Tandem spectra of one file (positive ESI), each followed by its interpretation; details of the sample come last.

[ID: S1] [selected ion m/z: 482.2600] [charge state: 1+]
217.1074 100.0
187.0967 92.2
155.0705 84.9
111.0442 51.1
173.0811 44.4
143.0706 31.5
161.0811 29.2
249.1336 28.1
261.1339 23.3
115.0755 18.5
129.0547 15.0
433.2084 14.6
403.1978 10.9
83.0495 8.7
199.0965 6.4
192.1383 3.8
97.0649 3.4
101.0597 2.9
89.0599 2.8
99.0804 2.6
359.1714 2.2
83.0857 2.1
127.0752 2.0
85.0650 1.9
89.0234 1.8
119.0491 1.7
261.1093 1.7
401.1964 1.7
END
Ion C21H40NO11+, likely [M+NH4]+ of C21H36O11; structure open. Estimated probability 0.95. Observed at 438 s.
Peaks:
- 433.2084 C20H33O10+ loss of CH7NO
- 403.1978 C19H31O9+ loss of C2H9NO2
- 261.1339 C12H21O6+
- 249.1336 C11H21O6+
- 217.1074 C10H17O5+
- 199.0965 C10H15O4+
- 187.0967 C9H15O4+
- 173.0811 C8H13O4+
- 161.0811 C7H13O4+
- 155.0705 C8H11O3+
- 143.0706 C7H11O3+
- 129.0547 C6H9O3+
- 115.0755 C6H11O2+
- 111.0442 C6H7O2+
- 83.0495 C5H7O+

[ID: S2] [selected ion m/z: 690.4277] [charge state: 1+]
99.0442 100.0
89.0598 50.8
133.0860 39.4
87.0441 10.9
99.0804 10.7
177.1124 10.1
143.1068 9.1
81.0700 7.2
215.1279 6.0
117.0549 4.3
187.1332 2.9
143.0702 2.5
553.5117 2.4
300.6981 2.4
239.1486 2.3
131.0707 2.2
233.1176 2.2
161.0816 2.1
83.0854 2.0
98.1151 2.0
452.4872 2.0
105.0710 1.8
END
Ion C31H64NO15+, likely [M+NH4]+ of C31H60O15; structure open. Class: Organooxygen compounds. Estimated probability 0.99. Observed at 418 s.
Peaks:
- 215.1279 C11H19O4+
- 177.1124 C8H17O4+
- 143.1068 C8H15O2+
- 133.0860 C6H13O3+
- 117.0549 C5H9O3+
- 99.0804 C6H11O+
- 99.0442 C5H7O2+
- 89.0598 C4H9O2+
- 87.0441 C4H7O2+
- 81.0700 C6H9+
Chance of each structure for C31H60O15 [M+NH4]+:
- 0.19 C#CCOCCOCCOCCOCCOCCOCCOCCOCCOCCOCCOCCOCCOCCOCCO
- 0.06 C=CC(=O)OCCOCCOCCOCCOCCOCCOCCOCCOCCOCCOCCOCCOCCOCC
- 0.75 none of these

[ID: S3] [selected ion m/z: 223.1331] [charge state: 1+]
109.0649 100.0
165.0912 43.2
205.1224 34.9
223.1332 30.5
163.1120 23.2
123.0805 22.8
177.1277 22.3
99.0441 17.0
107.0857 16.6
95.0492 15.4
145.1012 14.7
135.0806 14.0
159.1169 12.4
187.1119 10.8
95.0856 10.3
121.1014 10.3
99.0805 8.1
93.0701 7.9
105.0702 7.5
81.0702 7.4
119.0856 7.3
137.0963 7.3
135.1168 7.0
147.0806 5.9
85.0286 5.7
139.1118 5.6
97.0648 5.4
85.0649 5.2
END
The ion is C13H19O3+. Estimated probability 1.00. Observed at 432 s.
Peaks:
- 223.1332 C13H19O3+ (precursor)
- 205.1224 C13H17O2+ loss of H2O
- 187.1119 C13H15O+ loss of 2 H2O
- 177.1277 C12H17O+ loss of CH2O2
- 165.0912 C10H13O2+ loss of C3H6O
- 163.1120 C11H15O+ loss of C2H4O2
- 159.1169 C12H15+ loss of CH2O2 + H2O
- 147.0806 C10H11O+ loss of C3H8O2
- 145.1012 C11H13+ loss of C2H6O3
- 139.1118 C9H15O+ loss of C4H4O2
- 137.0963 C9H13O+ loss of C4H6O2
- 135.1168 C10H15+ loss of C3H4O3
- 135.0806 C9H11O+ loss of C4H8O2
- 123.0805 C8H11O+
- 121.1014 C9H13+
- 119.0856 C9H11+
- 109.0649 C7H9O+
- 107.0857 C8H11+
- 105.0702 C8H9+
- 99.0805 C6H11O+
- 99.0441 C5H7O2+
- 97.0648 C6H9O+
- 95.0856 C7H11+
- 95.0492 C6H7O+
- 93.0701 C7H9+
- 85.0649 C5H9O+
- 85.0286 C4H5O2+
- 81.0702 C6H9+

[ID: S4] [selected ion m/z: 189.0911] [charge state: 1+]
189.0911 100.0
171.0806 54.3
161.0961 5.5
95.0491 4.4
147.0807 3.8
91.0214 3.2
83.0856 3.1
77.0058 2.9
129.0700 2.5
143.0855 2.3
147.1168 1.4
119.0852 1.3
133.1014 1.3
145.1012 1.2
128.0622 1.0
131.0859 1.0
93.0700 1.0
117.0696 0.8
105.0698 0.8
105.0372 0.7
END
The ion is C12H13O2+. Estimated probability 1.00. Observed at 410 s.
Peaks:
- 189.0911 C12H13O2+ (precursor)
- 171.0806 C12H11O+ loss of H2O
- 161.0961 C11H13O+ loss of CO
- 147.0807 C10H11O+ loss of C2H2O
- 143.0855 C11H11+ loss of CH2O2
- 129.0700 C10H9+ loss of C2H4O2
- 95.0491 C6H7O+ loss of C6H6O

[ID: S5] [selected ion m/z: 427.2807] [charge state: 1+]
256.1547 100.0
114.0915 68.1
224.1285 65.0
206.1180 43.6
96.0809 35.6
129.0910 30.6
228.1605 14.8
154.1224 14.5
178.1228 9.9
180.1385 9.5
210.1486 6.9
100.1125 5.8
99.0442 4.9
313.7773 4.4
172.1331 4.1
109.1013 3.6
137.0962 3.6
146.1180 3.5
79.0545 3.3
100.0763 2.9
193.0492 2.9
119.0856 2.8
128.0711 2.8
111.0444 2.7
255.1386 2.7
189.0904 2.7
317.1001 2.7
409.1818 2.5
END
Ion C22H39N2O6+, likely [M+H]+ of C22H38N2O6; structure open. Estimated probability 0.96. Observed at 426 s.
Peaks:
- 256.1547 C13H22NO4+
- 228.1605 C12H22NO3+
- 224.1285 C12H18NO3+
- 210.1486 C12H20NO2+
- 206.1180 C12H16NO2+
- 180.1385 C11H18NO+
- 178.1228 C11H16NO+
- 172.1331 C9H18NO2+
- 154.1224 C9H16NO+
- 129.0910 C7H13O2+
- 114.0915 C6H12NO+
- 100.1125 C6H14N+
- 99.0442 C5H7O2+
- 96.0809 C6H10N+

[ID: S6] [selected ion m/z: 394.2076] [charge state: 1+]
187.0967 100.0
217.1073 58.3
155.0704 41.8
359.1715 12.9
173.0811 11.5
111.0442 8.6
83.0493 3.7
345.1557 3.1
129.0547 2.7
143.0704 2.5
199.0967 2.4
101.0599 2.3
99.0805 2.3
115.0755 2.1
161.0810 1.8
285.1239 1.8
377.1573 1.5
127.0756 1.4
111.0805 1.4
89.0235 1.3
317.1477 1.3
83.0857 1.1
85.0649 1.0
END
Ion C17H32NO9+, likely [M+NH4]+ of C17H28O9; structure open. Estimated probability 1.00. Observed at 426 s.
Peaks:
- 359.1715 C17H27O8+ loss of H2O + NH3
- 217.1073 C10H17O5+
- 187.0967 C9H15O4+
- 173.0811 C8H13O4+
- 155.0704 C8H11O3+
- 111.0442 C6H7O2+
Chance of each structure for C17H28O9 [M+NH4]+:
- 0.14 COC(=O)CCCCC(=O)OCCOCCOC(=O)CCCCC(=O)O (in silico)
- 0.86 none of these

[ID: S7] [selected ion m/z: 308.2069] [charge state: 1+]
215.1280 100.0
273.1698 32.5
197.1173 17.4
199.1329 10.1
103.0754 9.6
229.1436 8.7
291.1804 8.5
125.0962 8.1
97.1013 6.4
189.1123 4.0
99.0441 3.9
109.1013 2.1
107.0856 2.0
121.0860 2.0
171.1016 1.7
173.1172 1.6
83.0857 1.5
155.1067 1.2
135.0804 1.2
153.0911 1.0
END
Ion C14H30NO6+, likely [M+NH4]+ of C14H26O6; structure open. Estimated probability 1.00. Observed at 427 s.
Peaks:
- 291.1804 C14H27O6+ loss of NH3
- 273.1698 C14H25O5+ loss of H2O + NH3
- 229.1436 C12H21O4+ loss of C2H9NO2
- 215.1280 C11H19O4+ loss of C3H11NO2
- 199.1329 C11H19O3+
- 197.1173 C11H17O3+
- 189.1123 C9H17O4+
- 125.0962 C8H13O+
- 103.0754 C5H11O2+
- 97.1013 C7H13+
Chance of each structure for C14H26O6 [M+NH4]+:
- 0.13 COCCOCCOC(=O)CCCCCCCC(=O)O (in silico)
- 0.87 none of these

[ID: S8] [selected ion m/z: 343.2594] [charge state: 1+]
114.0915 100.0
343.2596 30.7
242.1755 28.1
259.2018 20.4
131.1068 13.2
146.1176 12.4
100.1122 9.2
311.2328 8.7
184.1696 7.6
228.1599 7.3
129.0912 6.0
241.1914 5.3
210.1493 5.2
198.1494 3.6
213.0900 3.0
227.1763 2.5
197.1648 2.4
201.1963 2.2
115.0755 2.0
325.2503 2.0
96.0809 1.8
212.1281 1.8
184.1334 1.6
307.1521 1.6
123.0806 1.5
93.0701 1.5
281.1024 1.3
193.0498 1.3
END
Ion C18H35N2O4+, likely [M+H]+ of C18H34N2O4; structure open. Class: Fatty Acyls. Estimated probability 0.97. Observed at 412 s.
Peaks:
- 343.2596 C18H35N2O4+ (precursor)
- 311.2328 C17H31N2O3+ loss of CH4O
- 259.2018 C13H27N2O3+ loss of C5H8O
- 242.1755 C13H24NO3+
- 241.1914 C13H25N2O2+
- 228.1599 C12H22NO3+
- 210.1493 C12H20NO2+
- 184.1696 C11H22NO+
- 146.1176 C7H16NO2+
- 131.1068 C7H15O2+
- 129.0912 C7H13O2+
- 114.0915 C6H12NO+
- 100.1122 C6H14N+

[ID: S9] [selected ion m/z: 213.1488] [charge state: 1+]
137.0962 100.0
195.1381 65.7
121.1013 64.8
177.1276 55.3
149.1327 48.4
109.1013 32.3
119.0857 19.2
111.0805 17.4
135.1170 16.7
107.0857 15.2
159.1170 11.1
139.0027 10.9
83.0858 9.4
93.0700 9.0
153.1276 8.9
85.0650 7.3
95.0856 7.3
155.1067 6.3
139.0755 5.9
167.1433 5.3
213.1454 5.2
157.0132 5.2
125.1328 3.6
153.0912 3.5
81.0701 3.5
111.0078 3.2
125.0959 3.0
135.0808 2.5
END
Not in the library, but it fragments like Loliolide (CC1(C)CC(O)CC2(C)OC(=O)C=C12) offset by +16.0313 = +CH4. (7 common, 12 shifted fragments) Formula C12H20O3, [M+H]+. The formula is firmer than the structure. Observed at 417 s.
Peaks:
- 195.1381 C12H19O2+ loss of H2O
- 177.1276 C12H17O+ loss of 2 H2O
- 167.1433 C11H19O+ loss of CH2O2
- 159.1170 C12H15+ loss of 3 H2O
- 153.1276 C10H17O+ loss of C2H4O2
- 153.0912 C9H13O2+ loss of C3H8O
- 149.1327 C11H17+ loss of CH2O2 + H2O
- 139.0755 C8H11O2+ loss of C4H10O
- 137.0962 C9H13O+ loss of C3H8O2
- 135.1170 C10H15+ loss of C2H6O3
- 135.0808 C9H11O+ loss of C3H10O2
- 125.1328 C9H17+ loss of C3H4O3
- 125.0959 C8H13O+ loss of C4H8O2
- 121.1013 C9H13+ loss of C3H8O3
- 119.0857 C9H11+ loss of C3H10O3
- 111.0805 C7H11O+
- 109.1013 C8H13+
- 107.0857 C8H11+
- 95.0856 C7H11+
- 93.0700 C7H9+
- 81.0701 C6H9+

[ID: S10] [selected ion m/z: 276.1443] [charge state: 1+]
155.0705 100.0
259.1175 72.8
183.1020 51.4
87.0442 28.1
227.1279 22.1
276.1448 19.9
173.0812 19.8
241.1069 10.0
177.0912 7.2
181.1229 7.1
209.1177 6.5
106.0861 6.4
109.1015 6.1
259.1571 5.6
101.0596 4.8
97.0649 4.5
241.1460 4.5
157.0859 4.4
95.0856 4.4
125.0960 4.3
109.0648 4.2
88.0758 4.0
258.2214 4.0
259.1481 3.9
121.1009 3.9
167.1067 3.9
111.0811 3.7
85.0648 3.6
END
The ion is C12H22NO6+. Estimated probability 1.00. Observed at 422 s.
Peaks:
- 276.1448 C12H22NO6+ (precursor)
- 259.1175 C12H19O6+ loss of NH3
- 241.1069 C12H17O5+ loss of H2O + NH3
- 183.1020 C10H15O3+ loss of C2H7NO3
- 181.1229 C11H17O2+ loss of CH5NO4
- 177.0912 C11H13O2+ loss of CH9NO4
- 173.0812 C8H13O4+
- 157.0859 C8H13O3+
- 155.0705 C8H11O3+
- 125.0960 C8H13O+
- 109.1015 C8H13+
- 109.0648 C7H9O+
- 101.0596 C5H9O2+
- 97.0649 C6H9O+
- 95.0856 C7H11+
- 87.0442 C4H7O2+

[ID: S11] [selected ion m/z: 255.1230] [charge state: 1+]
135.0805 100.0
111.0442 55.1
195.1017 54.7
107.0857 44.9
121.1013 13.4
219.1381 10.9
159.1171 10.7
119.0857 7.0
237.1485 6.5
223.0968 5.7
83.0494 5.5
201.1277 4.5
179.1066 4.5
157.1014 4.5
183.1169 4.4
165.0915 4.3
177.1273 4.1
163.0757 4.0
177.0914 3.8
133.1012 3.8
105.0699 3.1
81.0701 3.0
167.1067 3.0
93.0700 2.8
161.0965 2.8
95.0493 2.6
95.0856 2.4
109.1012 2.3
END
Ion C13H19O5+, likely [M+H]+ of C13H18O5; structure open. Estimated probability 0.86. Observed at 429 s.
Peaks:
- 223.0968 C12H15O4+ loss of CH4O
- 195.1017 C11H15O3+ loss of C2H4O2
- 179.1066 C11H15O2+ loss of C2H4O3
- 177.1273 C12H17O+ loss of CH2O4
- 165.0915 C10H13O2+ loss of C3H6O3
- 163.0757 C10H11O2+ loss of C3H8O3
- 159.1171 C12H15+ loss of CH4O5
- 157.1014 C12H13+ loss of CH6O5
- 135.0805 C9H11O+
- 121.1013 C9H13+
- 119.0857 C9H11+
- 111.0442 C6H7O2+
- 107.0857 C8H11+
- 83.0494 C5H7O+

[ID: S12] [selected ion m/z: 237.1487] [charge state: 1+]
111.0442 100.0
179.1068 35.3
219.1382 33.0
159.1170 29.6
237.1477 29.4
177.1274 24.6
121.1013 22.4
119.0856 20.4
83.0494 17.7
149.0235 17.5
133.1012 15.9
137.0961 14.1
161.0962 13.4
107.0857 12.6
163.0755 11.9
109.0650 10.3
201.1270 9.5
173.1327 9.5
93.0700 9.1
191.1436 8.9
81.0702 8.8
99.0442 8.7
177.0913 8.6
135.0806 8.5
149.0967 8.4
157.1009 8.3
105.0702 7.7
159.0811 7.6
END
The ion is C14H21O3+. Estimated probability 1.00. Observed at 429 s.
Peaks:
- 237.1477 C14H21O3+ (precursor)
- 219.1382 C14H19O2+ loss of H2O
- 201.1270 C14H17O+ loss of 2 H2O
- 191.1436 C13H19O+ loss of CH2O2
- 179.1068 C11H15O2+ loss of C3H6O
- 177.1274 C12H17O+ loss of C2H4O2
- 177.0913 C11H13O2+ loss of C3H8O
- 173.1327 C13H17+ loss of CH2O2 + H2O
- 163.0755 C10H11O2+ loss of C4H10O
- 161.0962 C11H13O+ loss of C3H8O2
- 159.1170 C12H15+ loss of C2H6O3
- 159.0811 C11H11O+ loss of C3H10O2
- 157.1009 C12H13+ loss of C2H8O3
- 149.0967 C10H13O+ loss of C4H8O2
- 137.0961 C9H13O+
- 135.0806 C9H11O+
- 133.1012 C10H13+
- 121.1013 C9H13+
- 119.0856 C9H11+
- 111.0442 C6H7O2+
- 109.0650 C7H9O+
- 107.0857 C8H11+
- 105.0702 C8H9+
- 99.0442 C5H7O2+
- 93.0700 C7H9+
- 83.0494 C5H7O+
- 81.0702 C6H9+

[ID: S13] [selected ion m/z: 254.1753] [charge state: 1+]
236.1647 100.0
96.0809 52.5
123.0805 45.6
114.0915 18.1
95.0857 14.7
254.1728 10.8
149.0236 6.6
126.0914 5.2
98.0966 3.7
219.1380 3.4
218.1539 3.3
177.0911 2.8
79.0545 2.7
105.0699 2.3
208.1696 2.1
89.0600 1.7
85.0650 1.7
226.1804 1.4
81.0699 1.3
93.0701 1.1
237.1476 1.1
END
The ion is C14H24NO3+. Estimated probability 1.00. Observed at 431 s.
Peaks:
- 254.1728 C14H24NO3+ (precursor)
- 236.1647 C14H22NO2+ loss of H2O
- 126.0914 C7H12NO+
- 123.0805 C8H11O+
- 114.0915 C6H12NO+
- 96.0809 C6H10N+
- 95.0857 C7H11+

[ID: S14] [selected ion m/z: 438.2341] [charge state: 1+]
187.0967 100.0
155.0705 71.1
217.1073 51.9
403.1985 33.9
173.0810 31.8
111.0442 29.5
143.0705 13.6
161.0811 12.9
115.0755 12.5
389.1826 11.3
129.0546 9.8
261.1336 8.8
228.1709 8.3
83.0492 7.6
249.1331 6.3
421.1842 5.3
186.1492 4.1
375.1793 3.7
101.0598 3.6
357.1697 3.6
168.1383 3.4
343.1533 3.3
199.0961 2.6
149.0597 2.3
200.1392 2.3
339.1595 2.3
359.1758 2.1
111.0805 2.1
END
Ion C19H36NO10+, likely [M+NH4]+ of C19H32O10; structure open. Class: Carboxylic acids and derivatives. Estimated probability 0.97. Observed at 430 s.
Peaks:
- 261.1336 C12H21O6+
- 249.1331 C11H21O6+
- 217.1073 C10H17O5+
- 187.0967 C9H15O4+
- 186.1492 C10H20NO2+
- 173.0810 C8H13O4+
- 161.0811 C7H13O4+
- 155.0705 C8H11O3+
- 143.0705 C7H11O3+
- 129.0546 C6H9O3+
- 115.0755 C6H11O2+
- 111.0442 C6H7O2+
- 83.0492 C5H7O+

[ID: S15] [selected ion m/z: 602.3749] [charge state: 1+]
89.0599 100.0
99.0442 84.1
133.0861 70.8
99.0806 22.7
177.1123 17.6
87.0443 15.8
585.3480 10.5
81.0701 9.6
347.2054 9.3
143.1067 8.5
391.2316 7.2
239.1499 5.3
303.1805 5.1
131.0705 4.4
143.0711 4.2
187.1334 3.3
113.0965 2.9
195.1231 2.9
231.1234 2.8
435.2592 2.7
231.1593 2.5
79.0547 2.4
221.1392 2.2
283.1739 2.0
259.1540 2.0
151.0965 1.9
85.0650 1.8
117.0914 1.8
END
Ion C27H56NO13+, likely [M+NH4]+ of C27H52O13; structure open. Estimated probability 1.00. Observed at 406 s.
Peaks:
- 585.3480 C27H53O13+ loss of NH3
- 303.1805 C15H27O6+
- 239.1499 C10H23O6+
- 177.1123 C8H17O4+
- 143.1067 C8H15O2+
- 143.0711 C7H11O3+
- 133.0861 C6H13O3+
- 131.0705 C6H11O3+
- 99.0806 C6H11O+
- 99.0442 C5H7O2+
- 89.0599 C4H9O2+
- 87.0443 C4H7O2+
- 81.0701 C6H9+

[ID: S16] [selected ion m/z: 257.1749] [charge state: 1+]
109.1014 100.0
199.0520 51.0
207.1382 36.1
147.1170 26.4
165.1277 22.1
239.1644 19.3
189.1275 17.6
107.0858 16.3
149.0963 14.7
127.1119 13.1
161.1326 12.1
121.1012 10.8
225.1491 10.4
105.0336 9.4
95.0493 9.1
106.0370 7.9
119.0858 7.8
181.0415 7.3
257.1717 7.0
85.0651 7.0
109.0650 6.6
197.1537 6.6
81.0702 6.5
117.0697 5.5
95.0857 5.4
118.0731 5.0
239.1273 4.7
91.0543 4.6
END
Ion C14H25O4+, likely [M+H]+ of C14H24O4; structure open. Estimated probability 0.90. Observed at 416 s.
Peaks:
- 239.1644 C14H23O3+ loss of H2O
- 225.1491 C13H21O3+ loss of CH4O
- 207.1382 C13H19O2+ loss of CH6O2
- 197.1537 C12H21O2+ loss of C2H4O2
- 189.1275 C13H17O+ loss of CH8O3
- 165.1277 C11H17O+ loss of C3H8O3
- 161.1326 C12H17+ loss of C2H8O4
- 147.1170 C11H15+
- 127.1119 C8H15O+
- 121.1012 C9H13+
- 119.0858 C9H11+
- 117.0697 C9H9+
- 109.1014 C8H13+
- 109.0650 C7H9O+
- 107.0858 C8H11+
- 105.0336 C7H5O+
- 95.0857 C7H11+
- 95.0493 C6H7O+
- 91.0543 C7H7+
- 85.0651 C5H9O+
- 81.0702 C6H9+

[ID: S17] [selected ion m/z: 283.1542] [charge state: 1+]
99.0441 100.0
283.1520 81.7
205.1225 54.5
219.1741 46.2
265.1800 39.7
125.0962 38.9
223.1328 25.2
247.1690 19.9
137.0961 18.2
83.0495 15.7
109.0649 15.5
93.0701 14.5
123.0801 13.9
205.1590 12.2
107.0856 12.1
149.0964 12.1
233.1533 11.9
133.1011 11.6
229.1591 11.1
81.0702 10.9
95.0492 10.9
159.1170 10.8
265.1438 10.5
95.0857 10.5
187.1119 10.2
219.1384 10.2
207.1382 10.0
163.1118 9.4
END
Unassigned. Observed at 416 s.

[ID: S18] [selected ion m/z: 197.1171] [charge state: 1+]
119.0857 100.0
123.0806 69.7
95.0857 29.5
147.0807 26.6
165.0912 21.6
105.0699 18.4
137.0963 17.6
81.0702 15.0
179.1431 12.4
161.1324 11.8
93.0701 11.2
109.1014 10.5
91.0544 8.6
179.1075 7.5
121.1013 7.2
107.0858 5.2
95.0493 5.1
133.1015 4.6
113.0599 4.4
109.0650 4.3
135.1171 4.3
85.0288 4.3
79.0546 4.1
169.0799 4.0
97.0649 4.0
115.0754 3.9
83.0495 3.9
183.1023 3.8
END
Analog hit: Methyl jasmonate | CCC=CCC1C(=O)CCC1CC(=O)OC | [M+H]+ | delta -28.0313 | -C2H4. (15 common, 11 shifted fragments) Likely C11H16O3, observed as [M+H]+. The formula is firmer than the structure. Observed at 433 s.
Peaks:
- 179.1075 C11H15O2+ loss of H2O
- 165.0912 C10H13O2+ loss of CH4O
- 147.0807 C10H11O+ loss of CH6O2
- 137.0963 C9H13O+ loss of C2H4O2
- 133.1015 C10H13+ loss of CH2O2 + H2O
- 123.0806 C8H11O+ loss of C3H6O2
- 121.1013 C9H13+ loss of C2H4O3
- 119.0857 C9H11+ loss of C2H6O3
- 109.1014 C8H13+ loss of C3H4O3
- 109.0650 C7H9O+ loss of C4H8O2
- 107.0858 C8H11+ loss of C3H6O3
- 105.0699 C8H9+ loss of C3H8O3
- 97.0649 C6H9O+
- 95.0857 C7H11+
- 95.0493 C6H7O+
- 93.0701 C7H9+
- 91.0544 C7H7+
- 83.0495 C5H7O+
- 81.0702 C6H9+
- 79.0546 C6H7+

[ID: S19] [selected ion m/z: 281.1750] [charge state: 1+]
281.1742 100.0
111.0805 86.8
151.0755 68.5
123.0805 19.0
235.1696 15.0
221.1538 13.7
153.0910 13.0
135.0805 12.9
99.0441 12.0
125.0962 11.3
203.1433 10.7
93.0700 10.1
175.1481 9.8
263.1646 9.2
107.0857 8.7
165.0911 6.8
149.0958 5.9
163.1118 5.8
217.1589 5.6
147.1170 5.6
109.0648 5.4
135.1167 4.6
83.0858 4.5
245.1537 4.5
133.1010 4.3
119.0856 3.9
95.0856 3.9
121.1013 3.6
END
The ion is C16H25O4+. Estimated probability 1.00. Observed at 431 s.
Peaks:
- 281.1742 C16H25O4+ (precursor)
- 263.1646 C16H23O3+ loss of H2O
- 245.1537 C16H21O2+ loss of 2 H2O
- 235.1696 C15H23O2+ loss of CH2O2
- 221.1538 C14H21O2+ loss of C2H4O2
- 217.1589 C15H21O+ loss of CH2O2 + H2O
- 203.1433 C14H19O+ loss of C2H6O3
- 175.1481 C13H19+
- 165.0911 C10H13O2+
- 163.1118 C11H15O+
- 153.0910 C9H13O2+
- 151.0755 C9H11O2+
- 149.0958 C10H13O+
- 147.1170 C11H15+
- 135.1167 C10H15+
- 135.0805 C9H11O+
- 133.1010 C10H13+
- 125.0962 C8H13O+
- 123.0805 C8H11O+
- 121.1013 C9H13+
- 119.0856 C9H11+
- 111.0805 C7H11O+
- 109.0648 C7H9O+
- 107.0857 C8H11+
- 99.0441 C5H7O2+
- 95.0856 C7H11+
- 93.0700 C7H9+
- 83.0858 C6H11+

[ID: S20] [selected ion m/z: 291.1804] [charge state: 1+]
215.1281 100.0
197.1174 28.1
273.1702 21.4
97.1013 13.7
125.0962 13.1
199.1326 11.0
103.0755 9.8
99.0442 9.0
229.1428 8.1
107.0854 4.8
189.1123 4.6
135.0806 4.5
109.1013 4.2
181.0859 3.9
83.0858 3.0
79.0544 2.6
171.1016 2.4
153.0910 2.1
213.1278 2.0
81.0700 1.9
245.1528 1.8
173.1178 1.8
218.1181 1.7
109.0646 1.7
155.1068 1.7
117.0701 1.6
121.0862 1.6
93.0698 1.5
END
Ion C14H27O6+, likely [M+H]+ of C14H26O6; structure open. Estimated probability 1.00. Observed at 428 s.
Peaks:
- 273.1702 C14H25O5+ loss of H2O
- 229.1428 C12H21O4+ loss of C2H6O2
- 215.1281 C11H19O4+ loss of C3H8O2
- 199.1326 C11H19O3+ loss of C3H8O3
- 197.1174 C11H17O3+ loss of C3H10O3
- 189.1123 C9H17O4+
- 135.0806 C9H11O+
- 125.0962 C8H13O+
- 109.1013 C8H13+
- 107.0854 C8H11+
- 103.0755 C5H11O2+
- 99.0442 C5H7O2+
- 97.1013 C7H13+
Chance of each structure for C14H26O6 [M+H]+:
- 0.10 O=C(CCCCCCCC(=O)OCCCO)OCCO (in silico)
- 0.05 COCCOCCOC(=O)CCCCCCCC(=O)O (in silico)
- 0.85 none of these

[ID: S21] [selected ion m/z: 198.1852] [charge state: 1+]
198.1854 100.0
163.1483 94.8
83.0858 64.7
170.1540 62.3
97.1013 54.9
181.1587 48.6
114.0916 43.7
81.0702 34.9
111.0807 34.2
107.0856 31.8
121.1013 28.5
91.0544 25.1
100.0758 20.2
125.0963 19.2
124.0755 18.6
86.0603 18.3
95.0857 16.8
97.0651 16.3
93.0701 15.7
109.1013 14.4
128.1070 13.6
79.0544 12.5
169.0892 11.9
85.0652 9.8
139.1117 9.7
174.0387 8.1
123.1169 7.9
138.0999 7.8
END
The ion is C12H24NO+. Estimated probability 1.00. Observed at 411 s.
Peaks:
- 198.1854 C12H24NO+ (precursor)
- 181.1587 C12H21O+ loss of NH3
- 170.1540 C10H20NO+ loss of C2H4
- 163.1483 C12H19+ loss of H2O + NH3
- 139.1117 C9H15O+ loss of C3H9N
- 128.1070 C7H14NO+ loss of C5H10
- 125.0963 C8H13O+ loss of C4H11N
- 123.1169 C9H15+ loss of C3H9NO
- 121.1013 C9H13+ loss of C3H11NO
- 114.0916 C6H12NO+ loss of C6H12
- 111.0807 C7H11O+ loss of C5H13N
- 109.1013 C8H13+ loss of C4H11NO
- 107.0856 C8H11+ loss of C4H13NO
- 100.0758 C5H10NO+ loss of C7H14
- 97.1013 C7H13+
- 97.0651 C6H9O+
- 95.0857 C7H11+
- 93.0701 C7H9+
- 91.0544 C7H7+
- 86.0603 C4H8NO+
- 85.0652 C5H9O+
- 83.0858 C6H11+
- 81.0702 C6H9+
- 79.0544 C6H7+

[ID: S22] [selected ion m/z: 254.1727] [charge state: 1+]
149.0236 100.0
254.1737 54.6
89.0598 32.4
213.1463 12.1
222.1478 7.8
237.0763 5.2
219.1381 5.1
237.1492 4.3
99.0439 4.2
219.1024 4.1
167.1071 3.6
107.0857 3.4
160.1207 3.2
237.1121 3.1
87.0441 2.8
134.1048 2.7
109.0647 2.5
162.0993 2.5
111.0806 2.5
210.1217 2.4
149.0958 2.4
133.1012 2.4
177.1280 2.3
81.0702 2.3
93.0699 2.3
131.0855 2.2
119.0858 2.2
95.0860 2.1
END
Not annotated. Observed at 411 s.

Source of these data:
Source given for the study: environmental samples
MS platform: Q Exactive
Setting: coral reef
Material: reef water dissolved organic matter
Data set: Moorea2021 Diel PearlJam Recharge
Keywords: Coral reefs, DOM
Repository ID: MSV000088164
